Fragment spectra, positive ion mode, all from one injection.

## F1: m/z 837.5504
major (> 20 %)	577.5193 [C37H69O4+]; 578.5231
minor (≤ 20 %)	239.2375; 265.2516 [C18H33O+]; 313.2738; 579.5257
Call: C43H82O13P+; most likely C43H81O13P as [M+H]+. No structure assigned. Retention 551 s.

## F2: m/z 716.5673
major (> 20 %)	282.2784 [C18H36NO+]; 536.5037 [C34H66NO3+]; 537.5076; 554.5145 [C34H68NO4+]
minor (≤ 20 %)	247.2407; 264.2667 [C18H34N+]; 272.2572 [C16H34NO2+]; 283.2818; 300.2891; 518.4929 [C34H64NO2+]; 519.4952; 538.5120; 555.5172; 575.5041; 576.5075; 577.5179 [C37H69O4+]
Call: The ion is C40H78NO9+. Likely class: Sphingolipids. Retention 607 s.

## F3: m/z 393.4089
major (> 20 %)	81.0690 [C6H9+]; 85.0637 [C5H9O+]; 85.1016 [C6H13+]; 95.0847 [C7H11+]; 97.0999 [C7H13+]; 109.1006 [C8H13+]; 123.1160 [C9H15+]; 393.4088 [C27H53O+ precursor]
minor (≤ 20 %)	67.0531 [C5H7+]; 69.0702 [C5H9+]; 71.0857 [C5H11+]; 83.0847 [C6H11+]; 96.0875; 113.0962 [C7H13O+]; 137.1277; 151.1464 [C11H19+]; 295.3003; 375.4020
Call: Tentative composition C27H53O+. Retention 666 s.
Possible structures for C27H52O [M+H]+ (probability): CCCCCCCCCCCCCCCCCCCCCCCC=CC(C)=O (in silico): 8%; C=CCC(=O)CCCCCCCCCCCCCCCCCCCCCCC (in silico): 3%; not listed: 89%

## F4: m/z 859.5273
major (> 20 %)	283.0175; 603.5352; 859.5270 [C43H81NaO13P+ precursor]
minor (≤ 20 %)	265.0077; 284.0188; 339.2874; 577.5224; 578.5239; 599.5005; 605.5496 [C39H73O4+]
Call: C43H81NaO13P+; most likely C43H81O13P as [M+Na]+. No structure assigned. Retention 537 s.

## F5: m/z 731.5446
major (> 20 %)	377.2663; 378.2690
minor (≤ 20 %)	184.0703; 603.5342 [C39H71O4+]; 604.5386
Call: The ion is C42H76NaO8+. Retention 489 s.

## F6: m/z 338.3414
major (> 20 %)	83.0856 [C6H11+]; 95.0846 [C7H11+]; 97.0645 [C6H9O+]; 97.1007 [C7H13+]; 100.0754 [C5H10NO+]; 107.0857 [C8H11+]; 109.1002 [C8H13+]; 111.0800 [C7H11O+]; 111.1154 [C8H15+]; 114.0901 [C6H12NO+]; 121.1007 [C9H13+]; 135.1159 [C10H15+]; 139.1100 [C9H15O+]; 149.1313 [C11H17+]; 163.1463 [C12H19+]; 303.3027 [C22H39+ (loss of H2O + NH3)]; 321.3152 [C22H41O+ (loss of NH3)]; 338.3409 [C22H44NO+ precursor]
Call: The ion is C22H44NO+. Likely class: Fatty Acyls. Retention 582 s.

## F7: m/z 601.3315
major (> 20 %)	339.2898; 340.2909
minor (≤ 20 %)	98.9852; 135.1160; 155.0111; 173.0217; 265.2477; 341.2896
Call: Unknown. Retention 419 s.

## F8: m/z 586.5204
major (> 20 %)	306.2783 [C20H36NO+]; 307.2805
minor (≤ 20 %)	308.2834; 324.2902; 325.2965
Call: C38H68NO3+; most likely C38H67NO3 as [M+H]+. No structure assigned. Likely class: Fatty Acyls. Retention 682 s.
Possible structures for C38H67NO3 [M+H]+ (probability): CCCCCC=CCC=CCCCCCCCC(=O)NCCOC(=O)CCCCCCCC=CCC=CCCCCC (in silico): 18%; CCCCCC=CCC=CCCCCCCCC(=O)N(CCO)C(=O)CCCCCCCC=CCC=CCCCCC: 4%; not listed: 78%

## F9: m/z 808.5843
major (> 20 %)	146.9804 [C2H5NaO4P+]; 603.5349; 625.5173 [C41H69O4+]; 626.5201; 749.5099; 750.5135; 808.5841 [C44H84NNaO8P+ precursor]
minor (≤ 20 %)	86.0967 [C5H12N+]; 164.9912; 265.2529; 467.2530; 604.5389; 605.5435; 627.5229; 751.5170
Call: C44H84NO8P, seen as [M+Na]+: PC 36:2. Class: phosphatidylcholine. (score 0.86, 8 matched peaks). Retention 514 s.

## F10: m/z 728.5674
major (> 20 %)	262.2522 [C18H32N+]; 530.4930 [C35H64NO2+]; 603.5343 [C39H71O4+]; 604.5389
minor (≤ 20 %)	148.9953; 183.0401; 250.2510 [C17H32N+]; 263.2544; 265.2522 [C18H33O+]; 280.2625 [C18H34NO+]; 339.2881 [C21H39O3+]; 518.4958; 531.4973; 532.5063 [C35H66NO2+]; 548.5044; 549.5040; 605.5402; 710.5564 [C41H76NO8+ (loss of H2O)]
Call: C41H78NO9+; most likely C41H77NO9 as [M+H]+. No structure assigned. Retention 607 s.

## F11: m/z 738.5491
major (> 20 %)	738.5500 [C40H77NNaO9+ precursor]
minor (≤ 20 %)	260.2358 [C18H30N+]; 262.2540; 484.3214; 560.5056; 601.5192 [C39H69O4+]
Call: [M+Na]+ of HexCer 34:1;O3, C40H77NO9. This ion alone may not settle the call. Retention 604 s.

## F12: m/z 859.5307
major (> 20 %)	283.0182; 577.5194; 603.5350; 859.5309 [C43H81NaO13P+ precursor]
minor (≤ 20 %)	247.2425; 265.2525 [C18H33O+]; 284.0203; 578.5217; 579.5237; 599.5031 [C39H67O4+]; 600.5109; 604.5382; 605.5486 [C39H73O4+]
Call: C43H81NaO13P+; most likely C43H81O13P as [M+Na]+. No structure assigned. Retention 568 s.

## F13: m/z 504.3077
major (> 20 %)	313.2716 [C19H37O3+]; 363.2886 [C23H39O3+]
minor (≤ 20 %)	79.0547 [C6H7+]; 98.9835 [H4O4P+]; 107.0851 [C8H11+]; 120.9651; 129.0539 [C6H9O3+]; 135.1157 [C10H15+]; 149.1316 [C11H17+]; 164.0057; 176.9912; 195.0022; 205.1974; 332.2946 [C22H38NO+]; 333.2979; 339.2853 [C21H39O3+]; 364.2988; 459.2515
Call: LPE 20:3, C25H46NO7P, [M+H]+; lysophosphatidylethanolamine by its class-specific fragments. Retention 422 s.

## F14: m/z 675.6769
major (> 20 %)	321.3148 [C22H41O+]; 338.3415 [C22H44NO+]; 339.3459
minor (≤ 20 %)	97.1009 [C7H13+]; 109.1002; 111.1160 [C8H15+]; 114.0905; 128.1062; 135.1160 [C10H15+]; 142.1219 [C8H16NO+]; 149.1311 [C11H17+]; 156.1375; 163.1481; 198.1845; 303.3040 [C22H39+]; 304.3076; 322.3181; 340.3477
Call: The ion is C44H87N2O2+. Likely class: Fatty Acyls. Retention 584 s.

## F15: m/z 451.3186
major (> 20 %)	187.0348 [C9H8NaO3+]
minor (≤ 20 %)	151.0745 [C9H11O2+]; 188.0372; 205.0476; 416.3654; 417.3680; 451.3195 [C28H44NaO3+ precursor]
Call: The ion is C28H44NaO3+. This ion alone may not settle the call. Retention 615 s.

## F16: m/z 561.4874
major (> 20 %)	83.0851 [C6H11+]; 95.0855 [C7H11+]; 97.1006 [C7H13+]; 109.1004 [C8H13+]; 111.1157 [C8H15+]; 123.1158 [C9H15+]; 133.1003 [C10H13+]; 137.0952 [C9H13O+]; 147.1152 [C11H15+]; 149.1310 [C11H17+]; 151.1103 [C10H15O+]; 161.1318 [C12H17+]; 175.1473 [C13H19+]; 179.1416 [C12H19O+]; 245.2252 [C18H29+]; 263.2360 [C18H31O+]; 543.4780; 561.4885 [C36H65O4+ precursor]
Call: The ion is C36H65O4+. Retention 514 s.

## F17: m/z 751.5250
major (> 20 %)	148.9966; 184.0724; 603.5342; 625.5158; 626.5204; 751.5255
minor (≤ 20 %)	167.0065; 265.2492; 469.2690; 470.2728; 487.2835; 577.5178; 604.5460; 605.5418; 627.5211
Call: Not annotated. Retention 620 s.

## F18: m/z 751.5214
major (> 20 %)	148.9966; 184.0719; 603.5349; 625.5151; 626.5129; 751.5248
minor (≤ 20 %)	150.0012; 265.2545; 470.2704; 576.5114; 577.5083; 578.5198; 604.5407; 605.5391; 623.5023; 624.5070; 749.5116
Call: No confident match or formula. Retention 577 s.

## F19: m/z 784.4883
major (> 20 %)	184.0722 [C5H15NO4P+]; 784.4880 [C45H71NO8P+ precursor]
minor (≤ 20 %)	185.0737; 439.2206 [C23H36O6P+]; 504.2443 [C27H39NO6P+]; 782.5681
Call: The ion is best explained as C45H71NO8P+. Retention 791 s.

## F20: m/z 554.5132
major (> 20 %)	264.2668 [C18H34N+]; 282.2776 [C18H36NO+]; 536.5037 [C34H66NO3+ (loss of H2O)]; 537.5078
minor (≤ 20 %)	95.0843; 107.0847 [C8H11+]; 121.0986; 135.1134; 247.2408 [C18H31+]; 272.2564 [C16H34NO2+]; 280.2657; 283.2805; 296.2571 [C18H34NO2+]; 300.2888 [C18H38NO2+]; 518.4920 [C34H64NO2+ (loss of 2 H2O)]; 538.5109; 551.6316; 554.5104 [C34H68NO4+ precursor]
Call: The ion is C34H68NO4+. Likely class: Sphingolipids. Retention 604 s.

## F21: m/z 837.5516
major (> 20 %)	577.5193 [C37H69O4+]; 578.5222
minor (≤ 20 %)	239.2355; 265.2513 [C18H33O+]; 313.2723 [C19H37O3+]; 573.4877 [C37H65O4+]; 574.4904 [C37H66O4+•]; 575.4982 [C37H67O4+]; 579.5258
Call: C43H82O13P+; most likely C43H81O13P as [M+H]+. No structure assigned. Likely class: Glycerophospholipids. Retention 520 s.

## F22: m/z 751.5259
major (> 20 %)	148.9960 [C2H7NaO4P+]; 603.5345 [C39H71O4+]; 625.5165; 626.5222; 751.5280 [C41H77NaO8P+ precursor]
minor (≤ 20 %)	150.0022; 167.0029; 184.0732; 265.2511; 469.2662; 470.2672; 487.2821; 577.5242; 581.4562; 604.5394; 623.5042; 627.5202; 643.5242
Call: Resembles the [M+Na]+ spectrum of PG 36:2 (m/z 797.5303); the precursor differs by -CH2O2. Formula C41H77O8P, [M+Na]+. The link is tentative. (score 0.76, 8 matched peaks). Retention 655 s.

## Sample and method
Source given for the study: food metagenome
Mass spectrometer: maXis
Run details: method: C18 RP-UHPLC, Bruker maXis Impact Q-TOF, positive mode LC-MS/MS; material: food and beverage; extract: ethanol
Dataset: Global Foodomics dataset 3500
MassIVE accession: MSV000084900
